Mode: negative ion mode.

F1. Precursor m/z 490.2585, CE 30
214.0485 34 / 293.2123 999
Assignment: The ion is C23H41NO8P-. Class: Glycerophospholipids. Retention 61 s.
Peaks:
- m/z 293.2123 C18H29O3-

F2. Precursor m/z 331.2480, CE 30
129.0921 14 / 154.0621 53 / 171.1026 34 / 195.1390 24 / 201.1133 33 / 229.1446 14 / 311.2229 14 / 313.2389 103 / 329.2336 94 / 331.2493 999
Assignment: The ion is C18H35O5-. Class: Fatty Acyls. Retention 59 s.
Peaks:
- m/z 331.2493 precursor
- m/z 313.2389 C18H33O4- (H2O lost)
- m/z 229.1446 C12H21O4-
- m/z 201.1133 C10H17O4-
- m/z 171.1026 C9H15O3-
- m/z 129.0921 C7H13O2-

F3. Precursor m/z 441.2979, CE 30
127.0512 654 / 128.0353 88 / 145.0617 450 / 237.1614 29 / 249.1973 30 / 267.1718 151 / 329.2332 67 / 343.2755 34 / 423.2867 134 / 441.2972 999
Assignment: C23H41N2O6-; most likely C23H42N2O6 as [M-H]-. No structure assigned. Class: Carboxylic acids and derivatives. Retention 57 s.
Peaks:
- m/z 441.2972 precursor
- m/z 423.2867 C23H39N2O5- (H2O lost)
- m/z 343.2755 C22H35N2O- (CH6O5 lost)
- m/z 329.2332 C18H33O5-
- m/z 267.1718 C14H23N2O3-
- m/z 249.1973 C15H25N2O-
- m/z 237.1614 C13H21N2O2-
- m/z 145.0617 C5H9N2O3-
- m/z 128.0353 C5H6NO3-
- m/z 127.0512 C5H7N2O2-

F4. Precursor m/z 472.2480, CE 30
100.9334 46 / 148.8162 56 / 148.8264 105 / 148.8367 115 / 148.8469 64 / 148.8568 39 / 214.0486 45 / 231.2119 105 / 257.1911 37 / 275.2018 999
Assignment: Level 3: LPE 18:4 | C23H40NO7P | [M-H]-. Retention 84 s.
Peaks:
- m/z 275.2018 C18H27O2-
- m/z 231.2119 C17H27-
- m/z 214.0486 C5H13NO6P-

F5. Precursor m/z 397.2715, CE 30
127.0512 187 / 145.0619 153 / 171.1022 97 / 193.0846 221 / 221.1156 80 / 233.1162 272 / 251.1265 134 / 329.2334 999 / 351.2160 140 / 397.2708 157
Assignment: C21H37N2O5-; most likely C21H38N2O5 as [M-H]-. No structure assigned. Class: Carboxylic acids and derivatives. Retention 57 s.
Candidates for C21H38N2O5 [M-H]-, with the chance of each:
- CCCCCCCCC(=O)CCCCCCC(=O)NC(CCC(N)=O)C(=O)O (in silico) 0.04
- CCCCCCCC(=O)CCCCCCCC(=O)NC(CCC(N)=O)C(=O)O (in silico) 0.03
- CCCCCCC(=O)CCCCCCCCC(=O)NC(CCC(N)=O)C(=O)O (in silico) 0.03
- CCCCCC(=O)CCCCCCCCCC(=O)NC(CCC(N)=O)C(=O)O (in silico) 0.03
- other 0.87
Peaks:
- m/z 397.2708 precursor
- m/z 351.2160 C20H31O5- (CH6N2 lost)
- m/z 329.2334 C18H33O5- (C3H4N2 lost)
- m/z 221.1156 C8H17N2O5-
- m/z 171.1022 C9H15O3-
- m/z 145.0619 C5H9N2O3-
- m/z 127.0512 C5H7N2O2-

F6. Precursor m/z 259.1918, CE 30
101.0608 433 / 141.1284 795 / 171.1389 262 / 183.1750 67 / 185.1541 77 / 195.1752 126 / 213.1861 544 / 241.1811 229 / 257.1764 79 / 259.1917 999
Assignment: The ion is C14H27O4-. Class: Fatty Acyls. Retention 67 s.
Peaks:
- m/z 259.1917 precursor
- m/z 241.1811 C14H25O3- (H2O lost)
- m/z 213.1861 C13H25O2- (CH2O2 lost)
- m/z 195.1752 C13H23O- (CH2O2 + H2O lost)
- m/z 185.1541 C11H21O2- (C3H6O2 lost)
- m/z 183.1750 C12H23O- (C2H4O3 lost)
- m/z 171.1389 C10H19O2- (C4H8O2 lost)
- m/z 141.1284 C9H17O-
- m/z 101.0608 C5H9O2-

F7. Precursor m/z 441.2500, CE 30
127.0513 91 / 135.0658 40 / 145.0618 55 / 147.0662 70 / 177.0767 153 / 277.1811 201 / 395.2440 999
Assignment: The ion is C23H37O8-. Class: Fatty Acyls. Retention 67 s.
Peaks:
- m/z 395.2440 C22H35O6- (CH2O2 lost)
- m/z 277.1811 C17H25O3-
- m/z 177.0767 C7H13O5-
- m/z 147.0662 C6H11O4-

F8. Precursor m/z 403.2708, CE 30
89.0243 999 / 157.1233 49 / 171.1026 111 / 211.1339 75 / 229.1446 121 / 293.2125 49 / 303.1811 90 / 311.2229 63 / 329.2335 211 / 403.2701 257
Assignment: The ion is C21H39O7-. Class: Fatty Acyls. Retention 49 s.
Peaks:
- m/z 403.2701 precursor
- m/z 329.2335 C18H33O5- (C3H6O2 lost)
- m/z 311.2229 C18H31O4- (C3H8O3 lost)
- m/z 303.1811 C15H27O6-
- m/z 293.2125 C18H29O3-
- m/z 229.1446 C12H21O4-
- m/z 211.1339 C12H19O3-
- m/z 171.1026 C9H15O3-
- m/z 157.1233 C9H17O2-
- m/z 89.0243 C3H5O3-

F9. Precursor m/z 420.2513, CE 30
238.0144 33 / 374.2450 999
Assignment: The ion is C22H34N3O5-. Retention 64 s.
Peaks:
- m/z 374.2450 C21H32N3O3- (CH2O2 lost)

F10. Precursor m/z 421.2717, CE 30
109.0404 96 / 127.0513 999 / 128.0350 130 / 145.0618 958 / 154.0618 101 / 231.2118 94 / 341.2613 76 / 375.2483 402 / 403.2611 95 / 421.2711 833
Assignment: C23H37N2O5-; most likely C23H38N2O5 as [M-H]-. No structure assigned. Class: Carboxylic acids and derivatives. Retention 60 s.
Peaks:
- m/z 421.2711 precursor
- m/z 403.2611 C23H35N2O4- (H2O lost)
- m/z 341.2613 C22H33N2O- (CH4O4 lost)
- m/z 231.2118 C17H27-
- m/z 145.0618 C5H9N2O3-
- m/z 128.0350 C5H6NO3-
- m/z 127.0513 C5H7N2O2-
- m/z 109.0404 C5H5N2O-

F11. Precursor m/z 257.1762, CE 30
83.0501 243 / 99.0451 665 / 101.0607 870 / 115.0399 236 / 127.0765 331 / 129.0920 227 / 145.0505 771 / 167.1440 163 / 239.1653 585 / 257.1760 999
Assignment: The ion is C14H25O4-. Class: Fatty Acyls. Retention 63 s.
Peaks:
- m/z 257.1760 precursor
- m/z 239.1653 C14H23O3- (H2O lost)
- m/z 167.1440 C11H19O- (C3H6O3 lost)
- m/z 145.0505 C6H9O4-
- m/z 129.0920 C7H13O2-
- m/z 127.0765 C7H11O2-
- m/z 115.0399 C5H7O3-
- m/z 101.0607 C5H9O2-
- m/z 99.0451 C5H7O2-
- m/z 83.0501 C5H7O-

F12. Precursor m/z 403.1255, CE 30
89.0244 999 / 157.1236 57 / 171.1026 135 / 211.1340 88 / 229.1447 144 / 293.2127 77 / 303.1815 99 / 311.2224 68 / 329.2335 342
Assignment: The ion is C17H23O11-. Retention 52 s.
Peaks:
- m/z 211.1340 C12H19O3-
- m/z 171.1026 C9H15O3-
- m/z 157.1236 C9H17O2-
- m/z 89.0244 C3H5O3-

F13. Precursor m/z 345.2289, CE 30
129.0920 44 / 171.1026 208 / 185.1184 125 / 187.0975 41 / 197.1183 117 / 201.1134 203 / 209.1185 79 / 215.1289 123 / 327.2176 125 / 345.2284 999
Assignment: C18H33O6-; most likely C18H34O6 as [M-H]-. No structure assigned. Class: Fatty Acyls. Retention 50 s.
Candidates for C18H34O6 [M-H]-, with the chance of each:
- CCCCCC(O)C(O)C1OC1C(O)CCCCCCCC(=O)O 0.11
- other 0.89
Peaks:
- m/z 345.2284 precursor
- m/z 327.2176 C18H31O5- (H2O lost)
- m/z 215.1289 C11H19O4-
- m/z 201.1134 C10H17O4-
- m/z 197.1183 C11H17O3-
- m/z 187.0975 C9H15O4-
- m/z 185.1184 C10H17O3-
- m/z 171.1026 C9H15O3-
- m/z 129.0920 C7H13O2-

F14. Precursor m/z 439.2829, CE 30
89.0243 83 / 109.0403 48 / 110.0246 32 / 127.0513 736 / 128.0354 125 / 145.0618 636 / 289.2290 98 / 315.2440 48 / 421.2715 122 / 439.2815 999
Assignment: C23H39N2O6-; most likely C23H40N2O6 as [M-H]-. No structure assigned. Retention 46 s.
Peaks:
- m/z 439.2815 precursor
- m/z 421.2715 C23H37N2O5- (H2O lost)
- m/z 315.2440 C20H31N2O-
- m/z 289.2290 C18H29N2O-
- m/z 145.0618 C5H9N2O3-
- m/z 128.0354 C5H6NO3-
- m/z 127.0513 C5H7N2O2-
- m/z 110.0246 C5H4NO2-
- m/z 109.0403 C5H5N2O-
- m/z 89.0243 C3H5O3-

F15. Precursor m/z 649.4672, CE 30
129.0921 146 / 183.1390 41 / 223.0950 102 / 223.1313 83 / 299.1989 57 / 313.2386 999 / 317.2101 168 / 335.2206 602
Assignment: The ion is C36H66NaO8-. This ion alone may not settle the call. Retention 81 s.
Peaks:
- m/z 313.2386 C18H33O4-
- m/z 299.1989 C18H28NaO2-
- m/z 223.1313 C11H20NaO3-
- m/z 223.0950 C10H16NaO4-
- m/z 183.1390 C11H19O2-
- m/z 129.0921 C7H13O2-

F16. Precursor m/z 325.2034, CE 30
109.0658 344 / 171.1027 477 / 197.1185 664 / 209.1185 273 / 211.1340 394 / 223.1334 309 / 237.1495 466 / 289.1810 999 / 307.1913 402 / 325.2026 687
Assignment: The ion is C18H29O5-. Retention 54 s.
Peaks:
- m/z 325.2026 precursor
- m/z 307.1913 C18H27O4- (H2O lost)
- m/z 289.1810 C18H25O3- (2 H2O lost)
- m/z 237.1495 C14H21O3- (C4H8O2 lost)
- m/z 223.1334 C13H19O3-
- m/z 211.1340 C12H19O3-
- m/z 209.1185 C12H17O3-
- m/z 197.1185 C11H17O3-
- m/z 171.1027 C9H15O3-
- m/z 109.0658 C7H9O-

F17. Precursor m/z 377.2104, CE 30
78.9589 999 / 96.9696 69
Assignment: C18H34O6P-; most likely C18H35O6P as [M-H]-. No structure assigned. Retention 62 s.
Candidates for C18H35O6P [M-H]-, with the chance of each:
- 12-phosphonooxy-(9E)-octadecenoate, CCCCCCC(CC=CCCCCCCCC(=O)O)OP(=O)(O)O 0.10
- phosphono (Z,12R)-12-hydroxyoctadec-9-enoate, CCCCCCC(O)CC=CCCCCCCCC(=O)OP(=O)(O)O 0.09
- other 0.81
Peaks:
- m/z 96.9696 H2O4P-
- m/z 78.9589 O3P-

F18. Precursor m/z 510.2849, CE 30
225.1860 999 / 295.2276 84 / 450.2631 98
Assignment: Fragments are those of a lysophosphatidylcholine. Mass fits LPC 14:1, C22H44NO7P, as [M+HCOO]-. Retention 79 s.
Peaks:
- m/z 450.2631 C21H41NO7P- (C2H4O2 lost)
- m/z 295.2276 C18H31O3-
- m/z 225.1860 C14H25O2-

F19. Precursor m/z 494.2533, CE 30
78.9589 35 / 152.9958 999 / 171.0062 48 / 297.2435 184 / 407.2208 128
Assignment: The ion is C22H41NO9P-. Class: Glycerophospholipids. Retention 88 s.
Peaks:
- m/z 407.2208 C19H36O7P- (C3H5NO2 lost)
- m/z 297.2435 C18H33O3-
- m/z 171.0062 C3H8O6P-
- m/z 152.9958 C3H6O5P-

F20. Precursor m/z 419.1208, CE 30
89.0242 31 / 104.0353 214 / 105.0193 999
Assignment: The ion is C17H23O12-. This ion alone may not settle the call. Retention 47 s.
Peaks:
- m/z 105.0193 C3H5O4-

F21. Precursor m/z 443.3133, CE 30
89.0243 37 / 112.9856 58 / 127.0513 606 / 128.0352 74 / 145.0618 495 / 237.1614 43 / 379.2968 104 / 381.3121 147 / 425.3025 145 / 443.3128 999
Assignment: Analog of Gln-DCA (CC(CCC(=O)NC(CCC(N)=O)C(=O)O)C1CCC2C3CCC4CC(O)CCC4(C)C3CC(O)C12C); mass difference -76.0313, -C6H4. Likely C23H44N2O6, observed as [M-H]-. The link is tentative. Retention 60 s.
Peaks:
- m/z 443.3128 precursor
- m/z 425.3025 C23H41N2O5- (H2O lost)
- m/z 381.3121 C22H41N2O3- (CH2O3 lost)
- m/z 379.2968 C22H39N2O3- (CH2O2 + H2O lost)
- m/z 145.0618 C5H9N2O3-
- m/z 128.0352 C5H6NO3-
- m/z 127.0513 C5H7N2O2-

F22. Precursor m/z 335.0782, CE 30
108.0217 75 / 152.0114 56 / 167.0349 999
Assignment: The ion is C16H15O8-. Class: Benzene and substituted derivatives. Retention 47 s.
Peaks:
- m/z 167.0349 C8H7O4-

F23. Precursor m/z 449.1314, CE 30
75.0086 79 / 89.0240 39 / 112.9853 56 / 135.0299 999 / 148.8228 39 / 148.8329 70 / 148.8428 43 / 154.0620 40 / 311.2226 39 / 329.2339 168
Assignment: The ion is C18H25O13-. This ion alone may not settle the call. Retention 48 s.
Peaks:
- m/z 135.0299 C4H7O5-
- m/z 75.0086 C2H3O3-

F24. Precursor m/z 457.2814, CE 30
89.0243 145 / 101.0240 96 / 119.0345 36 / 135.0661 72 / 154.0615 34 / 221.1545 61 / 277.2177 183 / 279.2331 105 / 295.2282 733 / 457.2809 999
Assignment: C24H41O8-; most likely C24H42O8 as [M-H]-. No structure assigned. Retention 65 s.
Candidates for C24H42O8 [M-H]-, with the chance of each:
- O=C(O)CCCCCCCC=CCC=CCCCCCOC1OC(CO)C(O)C(O)C1O 0.19
- CC(CCCC=CCC=CCCCCCCCC(=O)O)OC1OC(CO)C(O)C(O)C1O (in silico) 0.04
- CCCCCC(C=CC=CCCCCCCCC(=O)O)OC1OC(CO)C(O)C(O)C1O (in silico) 0.03
- other 0.74
Peaks:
- m/z 457.2809 precursor
- m/z 295.2282 C18H31O3-
- m/z 279.2331 C18H31O2-
- m/z 277.2177 C18H29O2-
- m/z 221.1545 C14H21O2-
- m/z 135.0661 C5H11O4-
- m/z 119.0345 C4H7O4-
- m/z 101.0240 C4H5O3-
- m/z 89.0243 C3H5O3-

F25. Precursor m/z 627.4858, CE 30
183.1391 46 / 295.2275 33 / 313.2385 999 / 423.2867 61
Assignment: The ion is C36H67O8-. Retention 79 s.
Peaks:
- m/z 313.2385 C18H33O4-
- m/z 183.1391 C11H19O2-

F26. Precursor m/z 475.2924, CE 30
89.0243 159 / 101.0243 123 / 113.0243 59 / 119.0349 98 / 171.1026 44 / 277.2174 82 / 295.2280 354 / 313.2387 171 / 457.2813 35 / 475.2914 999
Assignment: C24H43O9-; most likely C24H44O9 as [M-H]-. No structure assigned. Retention 55 s.
Candidates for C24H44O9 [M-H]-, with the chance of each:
- CCCCCC=CCC(OC1OC(CO)C(O)C(O)C1O)C(O)CCCCCCCC(=O)O (in silico) 0.07
- CCCCCC=CCC(O)C(CCCCCCCC(=O)O)OC1OC(CO)C(O)C(O)C1O (in silico) 0.03
- other 0.90
Peaks:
- m/z 475.2914 precursor
- m/z 457.2813 C24H41O8- (H2O lost)
- m/z 313.2387 C18H33O4-
- m/z 295.2280 C18H31O3-
- m/z 277.2174 C18H29O2-
- m/z 171.1026 C9H15O3-
- m/z 119.0349 C4H7O4-
- m/z 113.0243 C5H5O3-
- m/z 101.0243 C4H5O3-
- m/z 89.0243 C3H5O3-

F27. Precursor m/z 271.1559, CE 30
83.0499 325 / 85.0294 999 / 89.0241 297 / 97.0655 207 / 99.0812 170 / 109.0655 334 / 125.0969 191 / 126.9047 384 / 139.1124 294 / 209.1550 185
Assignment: C14H23O5-; most likely C14H24O5 as [M-H]-. No structure assigned. Retention 48 s.
Peaks:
- m/z 209.1550 C13H21O2- (CH2O3 lost)
- m/z 139.1124 C9H15O-
- m/z 125.0969 C8H13O-
- m/z 109.0655 C7H9O-
- m/z 99.0812 C6H11O-
- m/z 97.0655 C6H9O-
- m/z 89.0241 C3H5O3-
- m/z 85.0294 C4H5O2-
- m/z 83.0499 C5H7O-

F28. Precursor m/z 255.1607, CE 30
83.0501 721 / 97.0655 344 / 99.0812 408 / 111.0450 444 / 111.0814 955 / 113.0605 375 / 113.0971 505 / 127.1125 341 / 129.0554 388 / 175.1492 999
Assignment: C14H23O4-; most likely C14H24O4 as [M-H]-. No structure assigned. Retention 58 s.
Peaks:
- m/z 175.1492 C13H19- (CH4O4 lost)
- m/z 129.0554 C6H9O3-
- m/z 127.1125 C8H15O-
- m/z 113.0971 C7H13O-
- m/z 113.0605 C6H9O2-
- m/z 111.0814 C7H11O-
- m/z 111.0450 C6H7O2-
- m/z 99.0812 C6H11O-
- m/z 97.0655 C6H9O-
- m/z 83.0501 C5H7O-

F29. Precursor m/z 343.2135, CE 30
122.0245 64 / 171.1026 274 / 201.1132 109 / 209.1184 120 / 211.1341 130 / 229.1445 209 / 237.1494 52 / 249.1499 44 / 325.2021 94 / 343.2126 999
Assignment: The ion is C18H31O6-. Class: Fatty Acyls. Retention 44 s.
Peaks:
- m/z 343.2126 precursor
- m/z 325.2021 C18H29O5- (H2O lost)
- m/z 249.1499 C15H21O3- (C3H10O3 lost)
- m/z 237.1494 C14H21O3-
- m/z 229.1445 C12H21O4-
- m/z 211.1341 C12H19O3-
- m/z 209.1184 C12H17O3-
- m/z 201.1132 C10H17O4-
- m/z 171.1026 C9H15O3-

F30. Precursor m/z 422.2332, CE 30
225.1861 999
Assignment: Level 3: LPE 14:1 | C19H38NO7P | [M-H]-. Retention 79 s.
Peaks:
- m/z 225.1861 C14H25O2-

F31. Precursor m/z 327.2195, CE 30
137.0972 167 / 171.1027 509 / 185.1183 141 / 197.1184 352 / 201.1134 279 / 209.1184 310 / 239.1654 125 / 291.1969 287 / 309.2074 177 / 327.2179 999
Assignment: The ion is C18H31O5-. Retention 54 s.
Peaks:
- m/z 327.2179 precursor
- m/z 309.2074 C18H29O4- (H2O lost)
- m/z 291.1969 C18H27O3- (2 H2O lost)
- m/z 239.1654 C14H23O3- (C4H8O2 lost)
- m/z 209.1184 C12H17O3-
- m/z 201.1134 C10H17O4-
- m/z 197.1184 C11H17O3-
- m/z 185.1183 C10H17O3-
- m/z 171.1027 C9H15O3-
- m/z 137.0972 C9H13O-

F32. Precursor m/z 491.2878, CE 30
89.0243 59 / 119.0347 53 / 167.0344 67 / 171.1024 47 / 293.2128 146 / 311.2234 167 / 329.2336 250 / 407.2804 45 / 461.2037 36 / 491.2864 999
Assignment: C24H43O10-; most likely C24H44O10 as [M-H]-. No structure assigned. Class: Fatty Acyls. Retention 47 s.
Peaks:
- m/z 491.2864 precursor
- m/z 329.2336 C18H33O5-
- m/z 311.2234 C18H31O4-
- m/z 293.2128 C18H29O3-
- m/z 171.1024 C9H15O3-
- m/z 167.0344 C8H7O4-
- m/z 119.0347 C4H7O4-
- m/z 89.0243 C3H5O3-

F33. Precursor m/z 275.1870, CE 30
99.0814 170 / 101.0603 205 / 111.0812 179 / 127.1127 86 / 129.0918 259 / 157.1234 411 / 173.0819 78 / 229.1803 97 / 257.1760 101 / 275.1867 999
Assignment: The ion is C14H27O5-. Retention 49 s.
Peaks:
- m/z 275.1867 precursor
- m/z 257.1760 C14H25O4- (H2O lost)
- m/z 229.1803 C13H25O3- (CH2O2 lost)
- m/z 173.0819 C8H13O4-
- m/z 157.1234 C9H17O2-
- m/z 129.0918 C7H13O2-
- m/z 127.1127 C8H15O-
- m/z 111.0812 C7H11O-
- m/z 101.0603 C5H9O2-
- m/z 99.0814 C6H11O-

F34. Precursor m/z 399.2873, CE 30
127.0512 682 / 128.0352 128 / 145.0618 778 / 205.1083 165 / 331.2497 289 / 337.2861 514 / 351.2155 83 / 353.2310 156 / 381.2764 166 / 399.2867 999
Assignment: C21H39N2O5-; most likely C21H40N2O5 as [M-H]-. No structure assigned. Class: Carboxylic acids and derivatives. Retention 56 s.
Candidates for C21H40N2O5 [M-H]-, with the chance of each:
- NC(=O)CCC(NC(=O)CCCCCCCCCCCCCCCO)C(=O)O (in silico) 0.05
- CCCCCCCCC(O)CCCCCCC(=O)NC(CCC(N)=O)C(=O)O (in silico) 0.04
- CCCCCCC(O)CCCCCCCCC(=O)NC(CCC(N)=O)C(=O)O (in silico) 0.03
- other 0.88
Peaks:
- m/z 399.2867 precursor
- m/z 381.2764 C21H37N2O4- (H2O lost)
- m/z 353.2310 C20H33O5- (CH6N2 lost)
- m/z 337.2861 C20H37N2O2- (CH2O3 lost)
- m/z 331.2497 C18H35O5- (C3H4N2 lost)
- m/z 205.1083 C9H17O5-
- m/z 145.0618 C5H9N2O3-
- m/z 128.0352 C5H6NO3-
- m/z 127.0512 C5H7N2O2-

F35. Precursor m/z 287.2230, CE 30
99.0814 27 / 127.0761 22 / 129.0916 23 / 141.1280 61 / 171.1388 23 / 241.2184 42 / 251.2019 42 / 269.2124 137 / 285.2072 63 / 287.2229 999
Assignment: The ion is C16H31O4-. Class: Fatty Acyls. Retention 78 s.
Peaks:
- m/z 287.2229 precursor
- m/z 269.2124 C16H29O3- (H2O lost)
- m/z 251.2019 C16H27O2- (2 H2O lost)
- m/z 241.2184 C15H29O2- (CH2O2 lost)
- m/z 171.1388 C10H19O2-
- m/z 141.1280 C9H17O-
- m/z 129.0916 C7H13O2-
- m/z 127.0761 C7H11O2-
- m/z 99.0814 C6H11O-

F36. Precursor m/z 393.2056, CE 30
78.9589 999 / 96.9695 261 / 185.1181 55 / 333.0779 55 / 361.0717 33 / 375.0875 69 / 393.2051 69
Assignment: C18H34O7P-; most likely C18H35O7P as [M-H]-. No structure assigned. Retention 49 s.
Peaks:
- m/z 393.2051 precursor
- m/z 185.1181 C10H17O3-
- m/z 96.9695 H2O4P-
- m/z 78.9589 O3P-

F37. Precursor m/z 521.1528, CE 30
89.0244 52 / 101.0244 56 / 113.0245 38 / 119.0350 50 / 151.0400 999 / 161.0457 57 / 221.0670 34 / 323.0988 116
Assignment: The ion is C21H29O15-. Retention 37 s.
Peaks:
- m/z 323.0988 C12H19O10-
- m/z 161.0457 C6H9O5-
- m/z 151.0400 C8H7O3-
- m/z 119.0350 C4H7O4-
- m/z 101.0244 C4H5O3-
- m/z 89.0244 C3H5O3-

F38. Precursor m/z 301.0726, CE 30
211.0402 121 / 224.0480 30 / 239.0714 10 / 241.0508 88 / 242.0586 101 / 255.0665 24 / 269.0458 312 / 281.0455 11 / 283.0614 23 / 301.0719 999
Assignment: The ion is C16H13O6-. Retention 52 s.
Peaks:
- m/z 301.0719 precursor
- m/z 283.0614 C16H11O5- (H2O lost)
- m/z 269.0458 C15H9O5- (CH4O lost)
- m/z 255.0665 C15H11O4- (CH2O2 lost)
- m/z 242.0586 C14H10O4-•
- m/z 241.0508 C14H9O4- (C2H4O2 lost)
- m/z 211.0402 C13H7O3- (C3H6O3 lost)

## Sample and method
Species: Helicoverpa armigera
Mass spectrometer: Thermo Fusion Tribrid Orbitrap
Treatment: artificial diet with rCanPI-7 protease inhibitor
Method: negative mode
Medium: artificial diet
Material: whole larvae
Time: late response (48 h)
Sample metadata: sample source: Late
Dataset: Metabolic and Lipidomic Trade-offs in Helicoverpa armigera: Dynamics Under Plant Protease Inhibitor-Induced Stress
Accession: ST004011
